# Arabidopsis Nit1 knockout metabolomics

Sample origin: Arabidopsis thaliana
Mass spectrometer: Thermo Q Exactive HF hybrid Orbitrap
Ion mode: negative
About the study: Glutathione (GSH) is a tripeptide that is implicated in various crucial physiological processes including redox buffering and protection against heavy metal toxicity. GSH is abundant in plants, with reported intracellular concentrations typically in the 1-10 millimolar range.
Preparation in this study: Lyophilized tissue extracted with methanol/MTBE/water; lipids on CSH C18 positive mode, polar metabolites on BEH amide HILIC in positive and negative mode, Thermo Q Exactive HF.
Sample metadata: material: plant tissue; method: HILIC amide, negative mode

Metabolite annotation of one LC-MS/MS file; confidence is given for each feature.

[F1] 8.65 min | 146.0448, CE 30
102.055 : 100 "C4H8NO2- (loss of CO2)", 128.034 : 44 "C5H6NO3- (loss of H2O)", 146.045 : 24 "C5H8NO4- precursor"
Assignment: The ion is C5H8NO4-. Class: Carboxylic acids and derivatives.

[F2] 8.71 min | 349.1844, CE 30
131.082 : 100 "C5H11N2O2-", 174.088 : 65 "C6H12N3O3-"
Assignment: The ion is C12H25N6O6-. Class: Carboxylic acids and derivatives.

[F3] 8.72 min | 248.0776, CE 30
102.055 : 18 "C4H8NO2-", 128.034 : 46 "C5H6NO3-", 146.045 : 100 "C5H8NO4-", 200.056 : 4 "C8H10NO5- (loss of CH4O2)",
230.067 : 9, 248.078 : 7 "C9H14NO7- precursor"
Assignment: Ion C9H14NO7-, likely [M-H]- of C9H15NO7; structure open.
Structure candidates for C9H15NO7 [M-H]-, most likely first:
- O=C(O)CCC(NC(=O)CC(O)CO)C(=O)O (in silico), p=0.19
- other, p=0.81

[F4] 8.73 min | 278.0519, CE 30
59.013 : 36 "C2H3O2-", 71.013 : 47 "C3H3O2-", 75.008 : 28 "C2H3O3-", 84.008 : 54 "C3H2NO2-",
85.028 : 29 "C4H5O2-", 104.034 : 47 "C3H6NO3-", 112.039 : 25 "C5H6NO2-", 114.018 : 100 "C4H4NO3-",
126.019 : 33 "C5H4NO3-", 128.034 : 49 "C5H6NO3-", 130.014 : 33 "C4H4NO4-", 132.029 : 48 "C4H6NO4-",
144.029 : 43 "C5H6NO4-", 146.045 : 27 "C5H8NO4-", 156.029 : 64 "C6H6NO4-", 162.040 : 30 "C5H8NO5-",
174.041 : 26, 218.031 : 37
Assignment: The ion is C9H12NO9-. Class: Carboxylic acids and derivatives.

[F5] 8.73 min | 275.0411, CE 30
85.028 : 6 "C4H5O2-", 113.023 : 5 "C5H5O3-", 125.024 : 6 "C6H5O3-", 129.018 : 8 "C5H5O4-",
145.061 : 4, 151.003 : 12, 167.034 : 4 "C8H7O4-", 169.014 : 6 "C7H5O5-",
178.998 : 100, 195.029 : 8 "C9H7O5- (loss of CH4O4)", 239.020 : 6, 275.041 : 29 "C10H11O9- precursor"
Assignment: Tentative composition C10H11O9-.

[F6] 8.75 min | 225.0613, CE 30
87.007 : 8 "C3H3O3-", 137.023 : 25, 153.018 : 8 "C7H5O4- (loss of H8O4)", 161.044 : 17 "C6H9O5- (loss of CH2O2 + H2O)",
179.055 : 100 "C6H11O6- (loss of CH2O2)", 181.013 : 6, 225.063 : 5
Assignment: The ion is C7H13O8-.

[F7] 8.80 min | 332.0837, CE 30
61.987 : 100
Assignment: The ion is C9H18NO12-.

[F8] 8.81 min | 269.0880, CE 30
59.013 : 100 "C2H3O2-", 71.013 : 68 "C3H3O2-", 73.028 : 5 "C3H5O2-", 85.028 : 7 "C4H5O2-",
89.023 : 88 "C3H5O3-", 101.023 : 59 "C4H5O3-", 113.023 : 18 "C5H5O3-", 119.034 : 31 "C4H7O4-",
131.034 : 10 "C5H7O4-", 143.034 : 7 "C6H7O4-", 149.044 : 14 "C5H9O5-", 179.055 : 11 "C6H11O6- (loss of C3H6O3)",
213.953 : 8
Assignment: The ion is C9H17O9-.

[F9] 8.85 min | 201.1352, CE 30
114.055 : 30 "C5H8NO2- (loss of C3H9N3)", 131.081 : 5 "C5H11N2O2- (loss of C3H6N2)", 153.018 : 5, 156.077 : 100 "C6H10N3O2- (loss of C2H7N)",
201.135 : 51 "C8H17N4O2- precursor"
Assignment: Ion C8H17N4O2-, likely [M-H]- of C8H18N4O2; structure open. Class: Carboxylic acids and derivatives.
Structure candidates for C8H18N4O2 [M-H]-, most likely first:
- N,N-dimethylarginine, [H]N=C(NCCCC(N)C(=O)O)N(C)C, p=0.14
- other, p=0.86

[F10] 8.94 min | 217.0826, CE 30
88.039 : 43 "C3H6NO2-", 127.050 : 6 "C5H7N2O2- (loss of C3H6O3)", 128.034 : 100 "C5H6NO3- (loss of C3H7NO2)", 145.061 : 29 "C5H9N2O3- (loss of C3H4O2)",
155.082 : 9 "C7H11N2O2- (loss of CH2O3)", 181.061 : 9 "C8H9N2O3- (loss of 2 H2O)", 199.072 : 16 "C8H11N2O4- (loss of H2O)", 217.082 : 5 "C8H13N2O5- precursor"
Assignment: The ion is C8H13N2O5-. Class: Carboxylic acids and derivatives.

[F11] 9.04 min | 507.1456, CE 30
96.008 : 9 "C4H2NO2-", 193.059 : 25, 264.060 : 100
Assignment: The ion is C18H24N6NaO10-. Another ion of the same compound would help confirm this.

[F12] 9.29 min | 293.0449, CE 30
58.028 : 5 "C2H4NO-", 71.013 : 26 "C3H3O2-", 74.023 : 9 "C2H4NO2-", 96.968 : 10,
99.055 : 12 "C4H7N2O-", 101.023 : 5 "C4H5O3-", 105.000 : 9 "C3H5O2S-", 113.034 : 7 "C4H5N2O2-",
115.003 : 100 "C4H3O4-", 131.045 : 45 "C4H7N2O3-", 143.045 : 55 "C5H7N2O3-", 148.990 : 40 "C4H5O4S-",
173.056 : 4 "C6H9N2O4-", 176.936 : 5, 177.033 : 80 "C5H9N2O3S-", 195.051 : 5 "C6H11O7- (loss of C3H2N2S)",
203.067 : 6 "C7H11N2O5- (loss of C2H2O2S)", 293.045 : 19 "C9H13N2O7S- precursor"
Assignment: The ion is C9H13N2O7S-. Class: Carboxylic acids and derivatives.

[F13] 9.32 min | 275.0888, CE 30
102.055 : 16 "C4H8NO2-", 125.023 : 5 "C6H5O3-", 127.003 : 6 "C5H3O4-", 127.050 : 5 "C5H7N2O2-",
128.034 : 100 "C5H6NO3-", 146.045 : 84 "C5H8NO4-", 151.003 : 7, 178.998 : 53,
195.078 : 9, 239.066 : 9 "C10H11N2O5- (loss of 2 H2O)", 257.078 : 7, 275.089 : 23 "C10H15N2O7- precursor"
Assignment: The ion is C10H15N2O7-. Class: Carboxylic acids and derivatives.

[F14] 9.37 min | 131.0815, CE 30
83.060 : 2 "C4H7N2- (loss of CH4O2)", 85.076 : 1 "C4H9N2- (loss of CH2O2)", 113.071 : 1 "C5H9N2O- (loss of H2O)", 114.019 : 1,
114.055 : 1 "C5H8NO2- (loss of NH3)", 131.082 : 100 "C5H11N2O2- precursor"
Assignment: The ion is C5H11N2O2-. Class: Carboxylic acids and derivatives.

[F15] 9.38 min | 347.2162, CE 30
131.082 : 63 "C5H11N2O2-", 156.077 : 5 "C6H10N3O2-", 173.104 : 100 "C6H13N4O2-"
Assignment: The ion is C12H27N8O4-. Class: Carboxylic acids and derivatives.

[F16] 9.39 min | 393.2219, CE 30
131.081 : 24 "C5H11N2O2-", 173.104 : 100 "C6H13N4O2-"
Assignment: The ion is C13H29N8O6-. Another ion of the same compound would help confirm this.

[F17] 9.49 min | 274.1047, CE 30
127.050 : 19 "C5H7N2O2-", 128.034 : 100 "C5H6NO3-", 145.061 : 95 "C5H9N2O3-", 194.093 : 11 "C9H12N3O2- (loss of CH4O4)",
212.103 : 6 "C9H14N3O3- (loss of CH2O3)", 238.083 : 24 "C10H12N3O4- (loss of 2 H2O)", 256.094 : 27, 274.105 : 24 "C10H16N3O6- precursor"
Assignment: Level 2: gamma-Glutamylglutamine | C10H17N3O6 | [M-H]- | NC(=O)CCC(NC(=O)CCC(N)C(=O)O)C(=O)O Could also be Glu-Gln (NC(=O)CCC(NC(=O)C(N)CCC(=O)O)C(=O)O). Belongs to Organic acids and derivatives > Carboxylic acids and derivatives.

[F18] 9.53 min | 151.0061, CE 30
60.974 : 5 "CHOS- (loss of C3H6O3)", 63.961 : 57, 72.992 : 25 "C2HO3- (loss of C2H6OS)", 76.969 : 55 "CHO2S- (loss of C3H6O2)",
77.977 : 4, 79.956 : 67, 80.964 : 6 "HO3S- (loss of C4H6O)", 87.007 : 38 "C3H3O3- (loss of CH4OS)",
96.861 : 5, 101.023 : 5 "C4H5O3- (loss of H2OS)", 130.168 : 4, 132.995 : 100 "C4H5O3S- (loss of H2O)",
139.879 : 4, 151.006 : 91 "C4H7O4S- precursor"
Assignment: Tentative composition C4H7O4S-.

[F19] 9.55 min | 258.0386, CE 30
78.958 : 44 "O3P-", 171.006 : 100 "C3H8O6P- (loss of C3H5NO2)", 258.038 : 11 "C6H13NO8P- precursor"
Assignment: The ion is C6H13NO8P-. Class: Glycerophospholipids.

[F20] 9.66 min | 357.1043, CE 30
57.033 : 1 "C3H5O-", 59.013 : 13 "C2H3O2-", 71.013 : 7 "C3H3O2-", 75.008 : 23 "C2H3O3-",
85.028 : 6 "C4H5O2-", 87.008 : 2 "C3H3O3-", 89.023 : 7 "C3H5O3-", 96.968 : 2,
101.023 : 7 "C4H5O3-", 111.007 : 1 "C5H3O3-", 113.023 : 5 "C5H5O3-", 119.034 : 4 "C4H7O4-",
129.018 : 11 "C5H5O4-", 159.029 : 6 "C6H7O5-", 177.039 : 2 "C6H9O6-", 259.020 : 2,
266.999 : 1, 357.104 : 100 "C12H21O12- precursor"
Assignment: Neutral formula C12H22O12 ([M-H]-); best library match Lactobionic acid, SMILES C(O)(C(O)C(=O)O)C(OC1OC(CO)C(O)C(O)C1O)C(O)CO. Isomers are not excluded.

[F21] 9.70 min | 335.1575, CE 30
101.023 : 11 "C4H5O3-", 131.082 : 41 "C5H11N2O2-", 173.104 : 100 "C6H13N4O2-", 245.126 : 12
Assignment: Ion C12H23N4O7-, likely [M-H]- of C12H24N4O7; structure open. Class: Carboxylic acids and derivatives.
Structure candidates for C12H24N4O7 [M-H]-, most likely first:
- NC(N)=NCCCC(NCC(=O)C(O)C(O)C(O)CO)C(=O)O, p=0.09
- NC(N)=NCCCC(N)C(=O)OCC(=O)C(O)C(O)C(O)CO, p=0.09
- N2-Fructopyranosylarginine, N=C(N)NCCCC(NCC1(O)OCC(O)C(O)C1O)C(=O)O, p=0.03
- other, p=0.79

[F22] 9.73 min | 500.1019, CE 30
74.023 : 5 "C2H4NO2-", 74.990 : 9 "C2H3OS-", 97.040 : 4 "C4H5N2O-", 105.996 : 8 "C2H4NO2S-",
128.034 : 27 "C5H6NO3-", 143.045 : 9 "C5H7N2O3-", 160.006 : 7 "C5H6NO3S-", 169.061 : 6 "C7H9N2O3-",
175.018 : 14, 179.046 : 9 "C8H7N2O3-", 197.057 : 9, 226.083 : 5,
254.078 : 4, 272.089 : 13, 286.051 : 5, 304.061 : 100,
440.049 : 5, 500.105 : 6
Assignment: Ion C16H26N3O11S2-, likely [M-H]- of C16H27N3O11S2; structure open.
Structure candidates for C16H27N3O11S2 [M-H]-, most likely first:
- NC(CCC(=O)NC(CSSC1OC(CO)C(O)C(O)C1O)C(=O)NCC(=O)O)C(=O)O (in silico), p=0.23
- other, p=0.77

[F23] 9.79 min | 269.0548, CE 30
78.958 : 100 "O3P-", 96.968 : 16 "H2O4P-", 140.011 : 8 "C2H7NO4P-", 269.055 : 25 "C7H14N2O7P- precursor"
Assignment: Ion C7H14N2O7P-, likely [M-H]- of C7H15N2O7P; structure open.
Structure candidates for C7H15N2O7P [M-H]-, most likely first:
- NC(CCC(=O)NCCOP(=O)(O)O)C(=O)O (in silico), p=0.18
- other, p=0.82

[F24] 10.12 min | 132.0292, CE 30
61.987 : 14, 88.039 : 100 "C3H6NO2- (loss of CO2)", 115.002 : 26 "C4H3O4- (loss of NH3)", 132.029 : 25 "C4H6NO4- precursor"
Assignment: The ion is C4H6NO4-. Class: Carboxylic acids and derivatives.

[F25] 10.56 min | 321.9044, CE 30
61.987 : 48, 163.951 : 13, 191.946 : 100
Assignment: Not annotated.

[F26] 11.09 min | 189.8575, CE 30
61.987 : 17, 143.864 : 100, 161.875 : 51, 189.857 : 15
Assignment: No confident match or formula.

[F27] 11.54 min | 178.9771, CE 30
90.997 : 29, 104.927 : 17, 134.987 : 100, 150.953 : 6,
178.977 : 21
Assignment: Unassigned.

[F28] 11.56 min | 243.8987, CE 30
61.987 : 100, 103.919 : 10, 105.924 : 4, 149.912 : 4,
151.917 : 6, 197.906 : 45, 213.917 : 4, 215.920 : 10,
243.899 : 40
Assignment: Unassigned.

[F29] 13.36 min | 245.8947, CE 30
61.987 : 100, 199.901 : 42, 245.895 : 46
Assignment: Unknown.

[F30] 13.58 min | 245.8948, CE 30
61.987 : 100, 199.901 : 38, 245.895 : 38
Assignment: Unknown.

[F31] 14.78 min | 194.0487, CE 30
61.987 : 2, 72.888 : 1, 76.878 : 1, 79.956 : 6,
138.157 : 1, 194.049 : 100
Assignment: The ion is C6H12NO4S-.
